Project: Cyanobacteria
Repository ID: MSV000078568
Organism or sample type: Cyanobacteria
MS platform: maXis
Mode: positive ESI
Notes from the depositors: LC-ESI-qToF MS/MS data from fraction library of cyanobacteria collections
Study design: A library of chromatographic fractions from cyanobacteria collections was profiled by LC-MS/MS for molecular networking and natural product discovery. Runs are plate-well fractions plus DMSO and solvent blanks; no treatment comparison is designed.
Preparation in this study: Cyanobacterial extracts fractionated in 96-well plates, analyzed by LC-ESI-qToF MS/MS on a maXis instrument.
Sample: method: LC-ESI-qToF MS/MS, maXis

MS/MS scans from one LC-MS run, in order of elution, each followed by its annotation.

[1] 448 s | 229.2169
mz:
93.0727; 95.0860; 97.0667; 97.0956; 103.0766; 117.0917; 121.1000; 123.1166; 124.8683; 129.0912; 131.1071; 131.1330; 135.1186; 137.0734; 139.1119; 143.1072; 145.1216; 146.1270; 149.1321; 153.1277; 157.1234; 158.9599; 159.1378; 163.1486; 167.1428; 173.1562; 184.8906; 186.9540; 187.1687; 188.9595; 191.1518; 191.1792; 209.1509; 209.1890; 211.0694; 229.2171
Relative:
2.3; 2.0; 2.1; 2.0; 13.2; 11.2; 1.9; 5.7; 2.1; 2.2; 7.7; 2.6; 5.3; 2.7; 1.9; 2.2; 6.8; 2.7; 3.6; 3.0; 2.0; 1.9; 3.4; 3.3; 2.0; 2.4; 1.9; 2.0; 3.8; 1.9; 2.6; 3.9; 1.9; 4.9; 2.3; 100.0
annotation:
-; C7H11+; C6H9O+; -; C5H11O2+; C6H13O2+; C9H13+; C9H15+; -; C7H13O2+; C7H15O2+; -; -; -; -; C8H15O2+; C8H17O2+; -; C11H17+; -; C9H17O2+; -; C9H19O2+; C12H19+; C11H19O+; -; -; -; C11H23O2+; -; -; -; -; -; -; C14H29O2+ precursor
Interpretation: Ion formula C14H29O2+; adduct and structure open.

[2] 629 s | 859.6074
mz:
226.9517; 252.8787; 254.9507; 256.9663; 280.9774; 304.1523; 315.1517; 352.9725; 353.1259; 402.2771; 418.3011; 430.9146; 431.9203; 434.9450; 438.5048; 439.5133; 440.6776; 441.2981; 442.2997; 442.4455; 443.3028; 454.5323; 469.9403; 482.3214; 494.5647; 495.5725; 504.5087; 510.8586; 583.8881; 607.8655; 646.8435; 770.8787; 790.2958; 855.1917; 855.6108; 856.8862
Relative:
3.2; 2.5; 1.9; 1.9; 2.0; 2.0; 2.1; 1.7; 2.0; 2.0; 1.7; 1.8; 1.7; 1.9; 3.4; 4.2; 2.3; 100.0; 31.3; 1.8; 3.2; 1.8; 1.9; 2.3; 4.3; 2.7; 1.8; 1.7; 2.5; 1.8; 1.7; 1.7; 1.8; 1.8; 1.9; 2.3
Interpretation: Ion formula C52H84NaO8+; adduct and structure open.

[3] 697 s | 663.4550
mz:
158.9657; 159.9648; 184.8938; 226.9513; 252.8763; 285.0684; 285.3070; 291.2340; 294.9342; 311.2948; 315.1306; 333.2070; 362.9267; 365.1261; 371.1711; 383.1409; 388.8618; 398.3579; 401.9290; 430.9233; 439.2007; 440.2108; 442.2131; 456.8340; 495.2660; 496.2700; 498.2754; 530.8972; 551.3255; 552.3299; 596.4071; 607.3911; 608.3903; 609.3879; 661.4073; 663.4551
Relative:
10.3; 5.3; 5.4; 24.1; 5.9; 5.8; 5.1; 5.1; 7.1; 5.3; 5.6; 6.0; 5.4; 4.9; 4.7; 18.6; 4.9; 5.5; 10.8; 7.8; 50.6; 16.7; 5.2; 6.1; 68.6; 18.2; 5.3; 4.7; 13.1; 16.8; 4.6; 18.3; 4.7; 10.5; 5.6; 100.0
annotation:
-; -; -; -; -; -; -; -; -; -; -; -; -; C22H22O3P+; -; C22H24O4P+; -; -; -; -; C26H32O4P+; -; -; -; C30H40O4P+; -; -; -; C34H48O4P+; -; -; C38H56O4P+; -; -; -; C42H64O4P+ precursor
Interpretation: Ion formula C42H64O4P+; adduct and structure open.
Ranked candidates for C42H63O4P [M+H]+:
Tris(2,4-di-tert-butylphenyl)phosphate, CC(C)(C)c1ccc(OP(=O)(Oc2ccc(C(C)(C)C)cc2C(C)(C)C)Oc2ccc(C(C)(C)C)cc2C(C)(C)C)c(C(C)(C)C)c1 18%
something else 82%
